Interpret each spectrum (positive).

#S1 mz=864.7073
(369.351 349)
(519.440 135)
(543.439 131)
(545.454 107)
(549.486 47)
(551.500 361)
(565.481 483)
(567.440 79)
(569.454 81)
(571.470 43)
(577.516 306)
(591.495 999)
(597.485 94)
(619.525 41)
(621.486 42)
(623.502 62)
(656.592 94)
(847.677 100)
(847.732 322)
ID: Ion formula probably C55H94NO6+. RT 9.6 min.
Fragment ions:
  m/z 847.677 C55H91O6+ (NH3 lost)
  m/z 623.502 C41H67O4+
  m/z 621.486 C41H65O4+
  m/z 619.525 C39H71O5+
  m/z 597.485 C39H65O4+
  m/z 591.495 C37H67O5+
  m/z 577.516 C37H69O4+
  m/z 571.470 C37H63O4+
  m/z 569.454 C37H61O4+
  m/z 567.440 C37H59O4+
  m/z 565.481 C35H65O5+
  m/z 551.500 C35H67O4+
  m/z 549.486 C35H65O4+
  m/z 545.454 C35H61O4+
  m/z 543.439 C35H59O4+
  m/z 519.440 C33H59O4+
  m/z 369.351 C27H45+

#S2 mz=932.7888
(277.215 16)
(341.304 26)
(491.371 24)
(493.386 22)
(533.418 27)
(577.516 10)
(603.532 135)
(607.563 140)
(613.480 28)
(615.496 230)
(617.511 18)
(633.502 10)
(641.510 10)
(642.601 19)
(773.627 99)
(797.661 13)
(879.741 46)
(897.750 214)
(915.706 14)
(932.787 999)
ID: Ion formula probably C57H106NO8+. RT 8.9 min.
Fragment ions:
  m/z 932.787 C57H106NO8+ (precursor)
  m/z 897.750 C57H101O7+ (H2O + NH3 lost)
  m/z 879.741 C57H99O6+ (2 H2O + NH3 lost)
  m/z 773.627 C48H85O7+
  m/z 642.601 C39H80NO5+
  m/z 617.511 C39H69O5+
  m/z 615.496 C39H67O5+
  m/z 607.563 C39H75O4+
  m/z 603.532 C39H71O4+
  m/z 577.516 C37H69O4+
  m/z 533.418 C33H57O5+
  m/z 493.386 C30H53O5+
  m/z 491.371 C30H51O5+
  m/z 341.304 C21H41O3+
  m/z 277.215 C18H29O2+

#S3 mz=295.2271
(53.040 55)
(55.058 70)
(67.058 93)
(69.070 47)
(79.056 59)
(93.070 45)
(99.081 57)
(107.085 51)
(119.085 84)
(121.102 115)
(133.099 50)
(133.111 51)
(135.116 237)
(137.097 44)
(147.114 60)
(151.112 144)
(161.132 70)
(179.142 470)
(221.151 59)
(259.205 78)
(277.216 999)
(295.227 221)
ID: Ion formula C18H31O3+; adduct and structure open. RT 9.5 min.
Fragment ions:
  m/z 295.227 C18H31O3+ (precursor)
  m/z 277.216 C18H29O2+ (H2O lost)
  m/z 259.205 C18H27O+ (2 H2O lost)
  m/z 179.142 C12H19O+
  m/z 161.132 C12H17+
  m/z 151.112 C10H15O+
  m/z 137.097 C9H13O+
  m/z 135.116 C10H15+
  m/z 121.102 C9H13+
  m/z 119.085 C9H11+
  m/z 107.085 C8H11+
  m/z 99.081 C6H11O+
  m/z 93.070 C7H9+
  m/z 69.070 C5H9+

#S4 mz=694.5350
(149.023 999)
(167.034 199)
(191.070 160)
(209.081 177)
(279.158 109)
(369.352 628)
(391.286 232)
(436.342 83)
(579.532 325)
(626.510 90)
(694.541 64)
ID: Ion formula C37H77NO8P+; adduct and structure open. Class: Glycerophospholipids. RT 7.8 min.
Fragment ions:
  m/z 694.541 C37H77NO8P+ (precursor)
  m/z 626.510 C33H73NO7P+ (C4H4O lost)
  m/z 369.352 C27H45+
  m/z 279.158 C16H23O4+
  m/z 209.081 C11H13O4+
  m/z 191.070 C11H11O3+
  m/z 167.034 C8H7O4+
  m/z 149.023 C8H5O3+

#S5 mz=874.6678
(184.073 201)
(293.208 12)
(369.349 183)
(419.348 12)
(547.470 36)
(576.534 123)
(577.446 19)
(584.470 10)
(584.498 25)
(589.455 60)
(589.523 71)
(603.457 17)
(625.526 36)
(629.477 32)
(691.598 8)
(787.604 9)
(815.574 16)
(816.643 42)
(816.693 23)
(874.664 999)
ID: Level 3: PC O-44:7 | C52H92NO7P | [M+H]+. RT 8.3 min.
Fragment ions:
  m/z 874.664 C52H93NO7P+ (precursor)
  m/z 816.643 C50H89O6P+•
  m/z 787.604 C48H84O6P+ (C4H9NO lost)
  m/z 589.455 C33H66O6P+
  m/z 584.470 C37H62NO4+
  m/z 576.534 C37H70NO3+
  m/z 547.470 C35H63O4+
  m/z 369.349 C27H45+
  m/z 184.073 C5H15NO4P+

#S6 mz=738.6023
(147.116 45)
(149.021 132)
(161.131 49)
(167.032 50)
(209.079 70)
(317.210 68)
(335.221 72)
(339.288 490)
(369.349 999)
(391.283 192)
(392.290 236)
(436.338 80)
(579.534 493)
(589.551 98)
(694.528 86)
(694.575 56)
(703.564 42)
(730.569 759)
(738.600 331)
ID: C47H80NO5+; most likely C47H76O5 as [M+NH4]+. No structure assigned. RT 7.8 min.
Fragment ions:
  m/z 738.600 C47H80NO5+ (precursor)
  m/z 703.564 C47H75O4+ (H2O + NH3 lost)
  m/z 694.575 C45H76NO4+ (C2H4O lost)
  m/z 589.551 C39H73O3+
  m/z 579.534 C37H71O4+
  m/z 392.290 C24H40O4+•
  m/z 391.283 C24H39O4+
  m/z 369.349 C27H45+
  m/z 339.288 C21H39O3+
  m/z 335.221 C20H31O4+
  m/z 317.210 C20H29O3+
  m/z 147.116 C11H15+
Chance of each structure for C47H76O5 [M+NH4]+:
  30% CCCCCC(O)C=CC1C(O)CC(=O)C1CC=CCCCC(=O)OC1CCC2(C)C(=CCC3C2CCC2(C)C(C(C)CCCC(C)C)CCC32)C1
  70% something else

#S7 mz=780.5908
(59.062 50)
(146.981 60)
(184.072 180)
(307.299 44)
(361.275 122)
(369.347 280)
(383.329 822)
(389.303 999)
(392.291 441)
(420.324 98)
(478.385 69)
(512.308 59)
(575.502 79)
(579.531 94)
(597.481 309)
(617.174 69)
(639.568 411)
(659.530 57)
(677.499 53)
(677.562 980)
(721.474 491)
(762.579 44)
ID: Ion formula C45H83NO7P+; adduct and structure open. RT 7.8 min.
Fragment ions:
  m/z 762.579 C45H81NO6P+ (H2O lost)
  m/z 677.562 C42H78O4P+
  m/z 639.568 C43H75O3+
  m/z 597.481 C32H70O7P+
  m/z 579.531 C37H71O4+
  m/z 575.502 C37H67O4+
  m/z 392.291 C20H43NO4P+
  m/z 389.303 C25H41O3+
  m/z 383.329 C27H43O+
  m/z 361.275 C23H37O3+
  m/z 307.299 C21H39O+
  m/z 184.072 C5H15NO4P+

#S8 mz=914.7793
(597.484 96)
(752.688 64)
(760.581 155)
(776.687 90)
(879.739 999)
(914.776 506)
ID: C57H104NO7+; most likely C57H100O7 as [M+NH4]+. No structure assigned. RT 9.2 min.
Fragment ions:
  m/z 914.776 C57H104NO7+ (precursor)
  m/z 879.739 C57H99O6+ (H2O + NH3 lost)
  m/z 752.688 C50H90NO3+
  m/z 597.484 C39H65O4+

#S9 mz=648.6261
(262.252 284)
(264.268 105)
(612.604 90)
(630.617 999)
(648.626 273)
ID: C42H82NO3+; most likely C42H81NO3 as [M+H]+. No structure assigned. RT 8.7 min.
Fragment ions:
  m/z 648.626 C42H82NO3+ (precursor)
  m/z 630.617 C42H80NO2+ (H2O lost)
  m/z 612.604 C42H78NO+ (2 H2O lost)
  m/z 264.268 C18H34N+
  m/z 262.252 C18H32N+

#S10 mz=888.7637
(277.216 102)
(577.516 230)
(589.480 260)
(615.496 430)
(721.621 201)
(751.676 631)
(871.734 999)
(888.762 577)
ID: Ion formula C55H102NO7+; adduct and structure open. Class: Glycerolipids. RT 9.5 min.
Fragment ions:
  m/z 888.762 C55H102NO7+ (precursor)
  m/z 871.734 C55H99O7+ (NH3 lost)
  m/z 751.676 C47H91O6+
  m/z 721.621 C44H83NO6+•
  m/z 615.496 C39H67O5+
  m/z 589.480 C37H65O5+
  m/z 577.516 C37H69O4+
  m/z 277.216 C18H29O2+

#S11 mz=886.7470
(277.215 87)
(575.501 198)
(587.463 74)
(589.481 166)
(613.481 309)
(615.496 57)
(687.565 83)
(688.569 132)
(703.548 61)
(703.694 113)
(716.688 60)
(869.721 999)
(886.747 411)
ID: Ion formula probably C55H100NO7+. RT 9.3 min.
Fragment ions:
  m/z 886.747 C55H100NO7+ (precursor)
  m/z 869.721 C55H97O7+ (NH3 lost)
  m/z 716.688 C47H90NO3+
  m/z 703.694 C47H91O3+
  m/z 703.548 C43H75O7+
  m/z 615.496 C39H67O5+
  m/z 613.481 C39H65O5+
  m/z 589.481 C37H65O5+
  m/z 587.463 C37H63O5+
  m/z 575.501 C37H67O4+
  m/z 277.215 C18H29O2+

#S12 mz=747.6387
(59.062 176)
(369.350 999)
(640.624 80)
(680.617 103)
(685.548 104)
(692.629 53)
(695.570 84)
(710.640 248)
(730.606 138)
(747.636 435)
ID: Ion formula C49H83N2O3+; adduct and structure open. Another ion of the same compound would help confirm this. RT 9.2 min.
Fragment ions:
  m/z 747.636 C49H83N2O3+ (precursor)
  m/z 692.629 C47H82NO2+ (C2HNO lost)

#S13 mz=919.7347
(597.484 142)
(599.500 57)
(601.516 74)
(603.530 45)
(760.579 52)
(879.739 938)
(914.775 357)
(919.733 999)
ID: Ion formula probably C57H100NaO7+. RT 9.2 min.

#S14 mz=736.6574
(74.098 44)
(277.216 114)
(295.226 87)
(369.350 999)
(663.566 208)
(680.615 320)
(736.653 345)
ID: C49H86NO3+; most likely C49H82O3 as [M+NH4]+. No structure assigned. Class: Steroids and steroid derivatives. RT 9.5 min.
Fragment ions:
  m/z 736.653 C49H86NO3+ (precursor)
  m/z 663.566 C45H75O3+ (C4H11N lost)
  m/z 369.350 C27H45+
  m/z 295.226 C18H31O3+
  m/z 277.216 C18H29O2+
Chance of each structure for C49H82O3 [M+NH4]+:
  24% CCCCCc1oc(CCCCCCCCCCC(=O)OC2CCC3(C)C(=CCC4C3CCC3(C)C(C(C)CCCC(C)C)CCC43)C2)c(C)c1C
  5% CCCc1oc(CCCCCCCCCCCCC(=O)OC2CCC3(C)C(=CCC4C3CCC3(C)C(C(C)CCCC(C)C)CCC43)C2)c(C)c1C
  71% something else

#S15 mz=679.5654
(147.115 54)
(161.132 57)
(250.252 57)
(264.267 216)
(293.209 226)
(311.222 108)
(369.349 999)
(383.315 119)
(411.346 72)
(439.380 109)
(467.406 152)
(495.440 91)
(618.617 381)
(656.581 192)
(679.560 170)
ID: Ion formula C45H75O4+; adduct and structure open. RT 8.8 min.
Fragment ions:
  m/z 679.560 C45H75O4+ (precursor)
  m/z 495.440 C31H59O4+
  m/z 467.406 C29H55O4+
  m/z 439.380 C27H51O4+
  m/z 411.346 C25H47O4+
  m/z 383.315 C23H43O4+
  m/z 369.349 C27H45+
  m/z 311.222 C18H31O4+
  m/z 293.209 C18H29O3+
  m/z 161.132 C12H17+

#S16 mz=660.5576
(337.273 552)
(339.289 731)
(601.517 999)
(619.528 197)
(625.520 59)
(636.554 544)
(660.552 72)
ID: C41H74NO5+; most likely C41H70O5 as [M+NH4]+. No structure assigned. Class: Glycerolipids. RT 7.7 min.
Fragment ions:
  m/z 660.552 C41H74NO5+ (precursor)
  m/z 625.520 C41H69O4+ (H2O + NH3 lost)
  m/z 619.528 C39H71O5+ (C2H3N lost)
  m/z 601.517 C39H69O4+ (C2H5NO lost)
  m/z 339.289 C21H39O3+
  m/z 337.273 C21H37O3+

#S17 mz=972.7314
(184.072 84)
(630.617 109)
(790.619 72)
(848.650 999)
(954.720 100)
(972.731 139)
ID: [M+H]+ of Hex2Cer 42:2;O2, C54H101NO13. RT 7.7 min.
Fragment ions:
  m/z 972.731 C54H102NO13+ (precursor)
  m/z 954.720 C54H100NO12+ (H2O lost)
  m/z 848.650 C46H90NO12+
  m/z 630.617 C42H80NO2+

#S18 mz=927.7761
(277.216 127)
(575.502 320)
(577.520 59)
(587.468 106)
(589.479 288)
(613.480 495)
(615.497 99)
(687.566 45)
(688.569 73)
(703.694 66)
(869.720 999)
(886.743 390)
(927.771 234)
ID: Ion formula C57H103N2O7+; adduct and structure open. Another ion of the same compound would help confirm this. RT 9.3 min.
Fragment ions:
  m/z 927.771 C57H103N2O7+ (precursor)
  m/z 886.743 C55H100NO7+ (C2H3N lost)
  m/z 869.720 C55H97O7+ (C2H6N2 lost)
  m/z 703.694 C47H91O3+
  m/z 687.566 C42H75N2O5+
  m/z 587.468 C37H63O5+
  m/z 577.520 C37H69O4+
  m/z 277.216 C18H29O2+

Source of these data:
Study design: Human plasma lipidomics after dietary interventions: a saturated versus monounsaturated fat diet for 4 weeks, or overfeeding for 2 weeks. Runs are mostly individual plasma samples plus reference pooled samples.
Sample: run type: pooled QC
Dataset: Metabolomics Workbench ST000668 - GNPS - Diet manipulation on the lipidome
